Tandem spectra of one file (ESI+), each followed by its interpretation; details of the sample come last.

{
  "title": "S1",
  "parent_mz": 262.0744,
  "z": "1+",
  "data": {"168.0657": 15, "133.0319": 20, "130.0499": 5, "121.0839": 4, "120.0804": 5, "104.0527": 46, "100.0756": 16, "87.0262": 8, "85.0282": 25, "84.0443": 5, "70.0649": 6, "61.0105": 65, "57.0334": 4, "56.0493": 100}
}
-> The ion is C10H16NO5S+. Class: Carboxylic acids and derivatives. tR 2.6 min.
Candidates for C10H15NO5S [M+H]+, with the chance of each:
- CSCCC(NC(=O)C1CCC(=O)O1)C(=O)O (in silico): 0.05
- CSCCC(NC(=O)C1=COCCO1)C(=O)O: 0.05
- CSCCC(NC(=O)CCC(=O)C=O)C(=O)O (in silico): 0.04
- something else: 0.86
Assigned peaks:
- m/z 56.0493 C3H6N+
- m/z 57.0334 C3H5O+
- m/z 61.0105 C2H5S+
- m/z 70.0649 C4H8N+
- m/z 84.0443 C4H6NO+
- m/z 85.0282 C4H5O2+
- m/z 87.0262 C4H7S+
- m/z 100.0756 C5H10NO+
- m/z 104.0527 C4H10NS+
- m/z 120.0804 C8H10N+
- m/z 130.0499 C5H8NO3+
- m/z 133.0319 C5H9O2S+
- m/z 168.0657 C8H10NO3+ loss of C2H6O2S

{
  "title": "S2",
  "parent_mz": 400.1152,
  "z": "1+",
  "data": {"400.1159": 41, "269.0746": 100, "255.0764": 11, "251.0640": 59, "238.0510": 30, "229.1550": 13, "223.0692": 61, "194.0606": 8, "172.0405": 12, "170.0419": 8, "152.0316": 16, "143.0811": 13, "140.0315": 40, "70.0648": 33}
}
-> C14H23N3NaO7S+; most likely C14H23N3O7S as [M+Na]+. No structure assigned. Class: Carboxylic acids and derivatives. This ion alone may not settle the call. tR 2.6 min.
Assigned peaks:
- m/z 70.0648 C4H8N+
- m/z 140.0315 C4H7NNaO3+
- m/z 143.0811 C6H11N2O2+
- m/z 152.0316 C5H7NNaO3+
- m/z 170.0419 C5H9NNaO4+
- m/z 172.0405 C5H11NNaO2S+
- m/z 223.0692 C8H12N2NaO4+
- m/z 229.1550 C11H21N2O3+
- m/z 238.0510 C9H13NNaO3S+
- m/z 251.0640 C9H12N2NaO5+
- m/z 255.0764 C9H16N2NaO3S+
- m/z 269.0746 C9H14N2NaO6+
- m/z 400.1159 precursor

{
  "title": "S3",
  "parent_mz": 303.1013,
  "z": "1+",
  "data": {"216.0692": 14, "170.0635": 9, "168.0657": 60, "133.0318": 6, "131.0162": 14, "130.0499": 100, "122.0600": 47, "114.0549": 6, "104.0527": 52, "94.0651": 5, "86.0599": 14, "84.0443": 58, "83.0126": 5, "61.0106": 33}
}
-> The ion is C12H19N2O5S+. Class: Carboxylic acids and derivatives. tR 2.7 min.
Assigned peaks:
- m/z 61.0106 C2H5S+
- m/z 83.0126 C4H3O2+
- m/z 84.0443 C4H6NO+
- m/z 86.0599 C4H8NO+
- m/z 94.0651 C6H8N+
- m/z 104.0527 C4H10NS+
- m/z 114.0549 C5H8NO2+
- m/z 122.0600 C7H8NO+
- m/z 130.0499 C5H8NO3+
- m/z 131.0162 C5H7O2S+
- m/z 133.0318 C5H9O2S+
- m/z 168.0657 C8H10NO3+
- m/z 170.0635 C8H12NOS+
- m/z 216.0692 C9H14NO3S+ loss of C3H5NO2

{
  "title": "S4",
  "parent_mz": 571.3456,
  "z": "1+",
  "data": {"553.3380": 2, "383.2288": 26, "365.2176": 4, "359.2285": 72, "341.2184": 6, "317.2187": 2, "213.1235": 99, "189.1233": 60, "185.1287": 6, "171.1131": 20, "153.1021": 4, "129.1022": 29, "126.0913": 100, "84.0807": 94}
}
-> C26H47N6O8+; most likely C26H46N6O8 as [M+H]+. No structure assigned. tR 2.6 min.
Candidates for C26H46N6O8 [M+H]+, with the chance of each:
- CC(=O)NCCCCC(NC(=O)C(CCCCNC(C)=O)NC(=O)C(CCCCNC(C)=O)NC(C)=O)C(=O)O: 0.49
- 2,6-bis(2,6-diacetamidohexanoylamino)hexanoic acid, CC(=O)NCCCCC(NC(C)=O)C(=O)NCCCCC(NC(=O)C(CCCCNC(C)=O)NC(C)=O)C(=O)O: 0.06
- something else: 0.45
Assigned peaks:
- m/z 84.0807 C5H10N+
- m/z 126.0913 C7H12NO+
- m/z 129.1022 C6H13N2O+
- m/z 171.1131 C8H15N2O2+
- m/z 185.1287 C9H17N2O2+
- m/z 189.1233 C8H17N2O3+
- m/z 213.1235 C10H17N2O3+
- m/z 341.2184 C16H29N4O4+
- m/z 359.2285 C16H31N4O5+
- m/z 383.2288 C18H31N4O5+

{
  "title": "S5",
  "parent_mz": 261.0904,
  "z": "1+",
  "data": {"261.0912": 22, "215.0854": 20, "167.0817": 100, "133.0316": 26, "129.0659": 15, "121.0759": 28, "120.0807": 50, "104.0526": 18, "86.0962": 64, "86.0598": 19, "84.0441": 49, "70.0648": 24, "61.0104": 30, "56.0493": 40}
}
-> C10H17N2O4S+; most likely C10H16N2O4S as [M+H]+. No structure assigned. Class: Carboxylic acids and derivatives. tR 2.7 min.
Assigned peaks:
- m/z 56.0493 C3H6N+
- m/z 61.0104 C2H5S+
- m/z 70.0648 C4H8N+
- m/z 84.0441 C4H6NO+
- m/z 86.0598 C4H8NO+
- m/z 86.0962 C5H12N+
- m/z 104.0526 C4H10NS+
- m/z 120.0807 C8H10N+
- m/z 121.0759 C7H9N2+
- m/z 129.0659 C5H9N2O2+
- m/z 133.0316 C5H9O2S+
- m/z 167.0817 C8H11N2O2+ loss of C2H6O2S
- m/z 215.0854 C9H15N2O2S+ loss of CH2O2
- m/z 261.0912 precursor

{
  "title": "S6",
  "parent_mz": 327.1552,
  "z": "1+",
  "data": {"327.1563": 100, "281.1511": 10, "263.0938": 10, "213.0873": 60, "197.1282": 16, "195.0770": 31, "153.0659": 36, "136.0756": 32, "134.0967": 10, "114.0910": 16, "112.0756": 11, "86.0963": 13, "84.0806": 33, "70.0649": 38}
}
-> Tentative composition C15H23N2O6+. tR 2.6 min.
Assigned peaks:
- m/z 70.0649 C4H8N+
- m/z 84.0806 C5H10N+
- m/z 86.0963 C5H12N+
- m/z 112.0756 C6H10NO+
- m/z 114.0910 C6H12NO+
- m/z 134.0967 C9H12N+
- m/z 136.0756 C8H10NO+
- m/z 153.0659 C7H9N2O2+
- m/z 195.0770 C9H11N2O3+
- m/z 197.1282 C10H17N2O2+
- m/z 213.0873 C9H13N2O4+
- m/z 327.1563 precursor

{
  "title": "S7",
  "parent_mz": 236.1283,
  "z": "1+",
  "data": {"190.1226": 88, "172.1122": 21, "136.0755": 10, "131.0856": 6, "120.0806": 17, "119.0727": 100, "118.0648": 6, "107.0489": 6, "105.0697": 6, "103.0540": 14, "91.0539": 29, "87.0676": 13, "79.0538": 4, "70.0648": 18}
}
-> C13H18NO3+; most likely C13H17NO3 as [M+H]+. No structure assigned. Class: Carboxylic acids and derivatives. tR 2.6 min.
Candidates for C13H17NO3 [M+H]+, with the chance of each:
- CC(=O)C(C)NC(Cc1ccccc1)C(=O)O (in silico): 0.19
- something else: 0.81
Assigned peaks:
- m/z 70.0648 C4H8N+
- m/z 79.0538 C6H7+
- m/z 91.0539 C7H7+
- m/z 103.0540 C8H7+
- m/z 105.0697 C8H9+
- m/z 107.0489 C7H7O+
- m/z 118.0648 C8H8N+
- m/z 119.0727 C8H9N+•
- m/z 120.0806 C8H10N+
- m/z 131.0856 C10H11+
- m/z 136.0755 C8H10NO+
- m/z 172.1122 C12H14N+ loss of CH2O2 + H2O
- m/z 190.1226 C12H16NO+ loss of CH2O2

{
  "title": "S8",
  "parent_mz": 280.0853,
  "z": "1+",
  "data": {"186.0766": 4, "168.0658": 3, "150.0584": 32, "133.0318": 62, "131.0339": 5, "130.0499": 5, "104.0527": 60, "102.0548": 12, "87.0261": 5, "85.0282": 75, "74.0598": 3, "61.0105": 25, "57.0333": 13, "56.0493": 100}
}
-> C10H18NO6S+; most likely C10H17NO6S as [M+H]+. No structure assigned. Class: Carboxylic acids and derivatives. tR 2.5 min.
Candidates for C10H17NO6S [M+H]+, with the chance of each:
- CSCCC(NC(=O)CCC(O)C(=O)O)C(=O)O (in silico): 0.20
- something else: 0.80
Assigned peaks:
- m/z 56.0493 C3H6N+
- m/z 57.0333 C3H5O+
- m/z 61.0105 C2H5S+
- m/z 85.0282 C4H5O2+
- m/z 87.0261 C4H7S+
- m/z 102.0548 C4H8NO2+
- m/z 104.0527 C4H10NS+
- m/z 130.0499 C5H8NO3+
- m/z 131.0339 C5H7O4+
- m/z 133.0318 C5H9O2S+
- m/z 150.0584 C5H12NO2S+

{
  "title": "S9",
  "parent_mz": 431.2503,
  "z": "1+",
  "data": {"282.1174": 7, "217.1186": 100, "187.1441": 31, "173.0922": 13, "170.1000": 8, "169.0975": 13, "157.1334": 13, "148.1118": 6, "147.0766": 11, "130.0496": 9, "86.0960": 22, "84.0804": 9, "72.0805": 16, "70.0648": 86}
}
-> C19H35N4O7+; most likely C19H34N4O7 as [M+H]+. No structure assigned. Class: Polypeptides. tR 2.6 min.
Candidates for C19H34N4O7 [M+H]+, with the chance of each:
- CCC(C)C(N)C(=O)NC(C(=O)N1CCCC1C(=O)NC(C(=O)O)C(C)O)C(C)O (in silico): 0.20
- something else: 0.80
Assigned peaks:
- m/z 70.0648 C4H8N+
- m/z 72.0805 C4H10N+
- m/z 84.0804 C5H10N+
- m/z 86.0960 C5H12N+
- m/z 130.0496 C5H8NO3+
- m/z 147.0766 C5H11N2O3+
- m/z 148.1118 C10H14N+
- m/z 157.1334 C8H17N2O+
- m/z 169.0975 C8H13N2O2+
- m/z 173.0922 C7H13N2O3+
- m/z 187.1441 C9H19N2O2+
- m/z 217.1186 C9H17N2O4+

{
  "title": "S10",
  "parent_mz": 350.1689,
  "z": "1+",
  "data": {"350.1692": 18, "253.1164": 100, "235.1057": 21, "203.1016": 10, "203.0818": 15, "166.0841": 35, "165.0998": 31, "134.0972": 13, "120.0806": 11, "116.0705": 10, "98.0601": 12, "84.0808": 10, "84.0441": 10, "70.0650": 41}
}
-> C15H25N3NaO5+; most likely C15H25N3O5 as [M+Na]+. No structure assigned. tR 2.6 min.
Candidates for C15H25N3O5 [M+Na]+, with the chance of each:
- CC(=O)NCCCCC(NC(C)=O)C(=O)N1CCCC1C(=O)O (in silico): 0.15
- something else: 0.85
Assigned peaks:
- m/z 70.0650 C4H8N+
- m/z 84.0441 C4H6NO+
- m/z 84.0808 C5H10N+
- m/z 98.0601 C5H8NO+
- m/z 116.0705 C5H10NO2+
- m/z 120.0806 C8H10N+
- m/z 134.0972 C9H12N+
- m/z 165.0998 C7H14N2NaO+
- m/z 166.0841 C7H13NNaO2+
- m/z 203.1016 C8H15N2O4+
- m/z 235.1057 C10H16N2NaO3+
- m/z 253.1164 C10H18N2NaO4+ loss of C5H7NO
- m/z 350.1692 precursor

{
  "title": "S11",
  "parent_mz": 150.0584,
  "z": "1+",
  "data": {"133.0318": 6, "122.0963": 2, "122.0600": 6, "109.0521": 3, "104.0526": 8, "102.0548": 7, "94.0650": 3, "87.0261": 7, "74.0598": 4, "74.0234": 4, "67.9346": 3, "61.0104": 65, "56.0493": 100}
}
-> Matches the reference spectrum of Methionine. Formula C5H11NO2S, ion [M+H]+, structure CSCCC(N)C(=O)O. Class: Organic acids and derivatives > Carboxylic acids and derivatives. May be an in-source fragment of S8. tR 2.6 min.
Assigned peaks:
- m/z 56.0493 C3H6N+ loss of C2H6O2S
- m/z 61.0104 C2H5S+ loss of C3H7NO2
- m/z 74.0234 C2H4NO2+ loss of C3H8S
- m/z 74.0598 C3H8NO+ loss of C2H4OS
- m/z 87.0261 C4H7S+ loss of CH5NO2
- m/z 102.0548 C4H8NO2+ loss of CH4S
- m/z 104.0526 C4H10NS+ loss of CH2O2
- m/z 133.0318 C5H9O2S+ loss of NH3

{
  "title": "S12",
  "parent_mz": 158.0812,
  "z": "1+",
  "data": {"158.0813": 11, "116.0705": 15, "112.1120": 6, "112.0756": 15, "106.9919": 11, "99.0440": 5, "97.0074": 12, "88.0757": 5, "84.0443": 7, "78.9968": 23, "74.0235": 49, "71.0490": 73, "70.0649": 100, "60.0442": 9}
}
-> The ion is C7H12NO3+. tR 2.6 min.
Assigned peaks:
- m/z 60.0442 C2H6NO+ loss of C5H6O2
- m/z 70.0649 C4H8N+ loss of C3H4O3
- m/z 71.0490 C4H7O+ loss of C3H5NO2
- m/z 74.0235 C2H4NO2+ loss of C5H8O
- m/z 84.0443 C4H6NO+ loss of C3H6O2
- m/z 88.0757 C4H10NO+ loss of C3H2O2
- m/z 99.0440 C5H7O2+ loss of C2H5NO
- m/z 112.0756 C6H10NO+ loss of CH2O2
- m/z 116.0705 C5H10NO2+ loss of C2H2O
- m/z 158.0813 precursor

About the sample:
Species: Amycolatopsis japonicum
Instrument: Orbitrap ID-X
Preparation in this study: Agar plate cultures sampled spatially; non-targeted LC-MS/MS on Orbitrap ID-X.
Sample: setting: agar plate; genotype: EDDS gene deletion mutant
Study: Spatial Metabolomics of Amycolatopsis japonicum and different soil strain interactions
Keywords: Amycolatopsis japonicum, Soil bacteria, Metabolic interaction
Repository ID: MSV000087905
